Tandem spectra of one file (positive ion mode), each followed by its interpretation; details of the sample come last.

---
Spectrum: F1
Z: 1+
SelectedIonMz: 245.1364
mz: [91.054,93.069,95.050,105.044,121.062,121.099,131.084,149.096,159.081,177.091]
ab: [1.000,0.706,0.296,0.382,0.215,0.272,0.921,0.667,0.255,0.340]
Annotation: Composition C12H21O5+; not identified further. Estimated probability 0.94. RT = 147 s.
Structure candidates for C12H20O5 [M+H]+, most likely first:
- 8-hydroxy-3-methoxycarbonyl-2-methylidenenonanoic acid, C=C(C(=O)O)C(CCCCC(C)O)C(=O)OC (30%)
- Asperitaconic acid A, C=C(C(=O)O)C(CCCCCCO)C(=O)OC (26%)
- Methyl 8-hydroxyhexylitaconate, C=C(C(=O)O)C(CCCC(O)CC)C(=O)OC (9%)
- 9-hydroxyhexylitaconic acid-4-methyl ester, C=C(C(=O)OC)C(CCCCC(C)O)C(=O)O (6%)
- not listed (29%)
Annotated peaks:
- 91.054 C7H7+ (C5H14O5 lost)
- 93.069 C7H9+ (C5H12O5 lost)
- 95.050 C6H7O+ (C6H14O4 lost)
- 131.084 C10H11+ (C2H10O5 lost)
- 149.096 C10H13O+ (C2H8O4 lost)
- 159.081 C11H11O+ (CH10O4 lost)
- 177.091 C11H13O2+ (CH8O3 lost)

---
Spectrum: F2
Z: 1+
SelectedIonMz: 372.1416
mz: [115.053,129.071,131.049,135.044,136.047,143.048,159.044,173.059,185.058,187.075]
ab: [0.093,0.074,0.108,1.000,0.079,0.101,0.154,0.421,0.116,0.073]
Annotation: [M+NH4]+ of C20H18O6: Sesamin, c1cc2c(cc1C1OCC3C(c4ccc5c(c4)OCO5)OCC13)OCO2, or an isomer much like it. Estimated probability 0.98. RT = 214 s.
Structure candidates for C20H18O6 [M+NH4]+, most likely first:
- Sesamin, c1cc2c(cc1C1OCC3C(c4ccc5c(c4)OCO5)OCC13)OCO2 (22%)
- c1cc2c(cc1C1OCC3(c4ccc5c(c4)OCO5)COCC13)OCO2 (3%)
- not listed (75%)
Annotated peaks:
- 115.053 C9H7+
- 129.071 C10H9+
- 131.049 C9H7O+
- 135.044 C8H7O2+
- 143.048 C10H7O+
- 159.044 C10H7O2+
- 173.059 C11H9O2+ (C9H13NO4 lost)
- 185.058 C12H9O2+ (C8H13NO4 lost)
- 187.075 C12H11O2+ (C8H11NO4 lost)

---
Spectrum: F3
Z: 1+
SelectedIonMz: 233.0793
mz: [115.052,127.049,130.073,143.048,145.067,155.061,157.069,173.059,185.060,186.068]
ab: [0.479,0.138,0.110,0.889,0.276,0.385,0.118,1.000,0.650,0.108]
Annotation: Composition C13H13O4+; not identified further. Estimated probability 0.99. RT = 215 s.
Structure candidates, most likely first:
- O=C1CC2Cc3cc4c(cc3CC2O1)OCO4 as [M+H]+ (10%)
- O=C1CCC(C=Cc2ccc3c(c2)OCO3)O1 as [M+H]+ (in silico) (9%)
- Samin, OC1OCC2C(c3ccc4c(c3)OCO4)OCC12 as [M+H-H2O]+ (5%)
- 5-(1,3-benzodioxol-5-yl)-3-methylpenta-2,4-dienoic acid, CC(C=Cc1ccc2c(c1)OCO2)=CC(=O)O as [M+H]+ (4%)
- not listed (72%)
Annotated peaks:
- 143.048 C10H7O+ (C3H6O3 lost)
- 173.059 C11H9O2+ (C2H4O2 lost)
- 185.060 C12H9O2+ (CH4O2 lost)

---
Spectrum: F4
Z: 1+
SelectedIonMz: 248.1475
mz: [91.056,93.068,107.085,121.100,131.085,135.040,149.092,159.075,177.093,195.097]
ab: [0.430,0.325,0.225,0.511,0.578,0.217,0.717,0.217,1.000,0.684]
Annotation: C11H22NO5+; most likely C11H18O5 as [M+NH4]+. No structure assigned. Estimated probability 0.96. RT = 128 s.
Annotated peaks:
- 91.056 C7H7+ (C4H15NO5 lost)
- 107.085 C8H11+ (C3H11NO5 lost)
- 121.100 C9H13+ (C2H9NO5 lost)
- 131.085 C10H11+ (CH11NO5 lost)
- 177.093 C11H13O2+ (H9NO3 lost)

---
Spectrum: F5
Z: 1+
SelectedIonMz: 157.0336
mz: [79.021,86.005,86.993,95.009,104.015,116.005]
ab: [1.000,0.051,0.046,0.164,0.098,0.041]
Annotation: Composition C4H13O2S2+; not identified further. Estimated probability 0.97. RT = 473 s.
Annotated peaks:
- 79.021 C2H7OS+ (C2H6OS lost)

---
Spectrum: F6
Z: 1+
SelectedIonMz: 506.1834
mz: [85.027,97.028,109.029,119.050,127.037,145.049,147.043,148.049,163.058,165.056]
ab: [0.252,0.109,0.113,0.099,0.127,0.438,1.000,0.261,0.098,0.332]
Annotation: C21H32NO13+; most likely C21H28O13 as [M+NH4]+. No structure assigned. Class: Cinnamic acids and derivatives. Estimated probability 0.94. RT = 106 s.
Structure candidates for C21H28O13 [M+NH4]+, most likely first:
- O=C(C=Cc1ccc(OC2OC(CO)C(O)C(O)C2O)cc1)OC1OC(CO)C(O)C(O)C1O (in silico) (20%)
- not listed (80%)
Annotated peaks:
- 85.027 C4H5O2+
- 97.028 C5H5O2+
- 109.029 C6H5O2+
- 119.050 C8H7O+
- 145.049 C6H9O4+
- 147.043 C9H7O2+
- 163.058 C6H11O5+
- 165.056 C9H9O3+

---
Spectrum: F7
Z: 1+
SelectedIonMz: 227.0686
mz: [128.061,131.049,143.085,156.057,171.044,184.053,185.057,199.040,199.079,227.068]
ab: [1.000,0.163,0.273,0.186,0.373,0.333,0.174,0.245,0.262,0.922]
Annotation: Composition C14H11O3+; not identified further. Class: Coumarins and derivatives. Estimated probability 1.00. RT = 250 s.
Structure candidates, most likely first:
- 8-(2-hydroxypropan-2-yl)furo[2,3-h]chromen-2-one, CC(C)(O)c1cc2c(ccc3ccc(=O)oc32)o1 as [M+H-H2O]+ (6%)
- Oroselone, C=C(C)c1cc2c(ccc3ccc(=O)oc32)o1 as [M+H]+ (5%)
- 9-prop-2-enylfuro[3,2-g]chromen-7-one, C=CCc1c2occc2cc2ccc(=O)oc12 as [M+H]+ (5%)
- not listed (84%)
Annotated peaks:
- 131.049 C9H7O+ (C5H4O2 lost)
- 143.085 C11H11+ (C3O3 lost)
- 171.044 C11H7O2+ (C3H4O lost)
- 199.040 C12H7O3+ (C2H4 lost)
- 227.068 precursor

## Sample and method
Instrument: Maxis II HD Bruker q-TOF
Run type: standard
Material: 8-hydroxy-3-methoxycarbonyl-2-methylidenenonanoic acid
Project: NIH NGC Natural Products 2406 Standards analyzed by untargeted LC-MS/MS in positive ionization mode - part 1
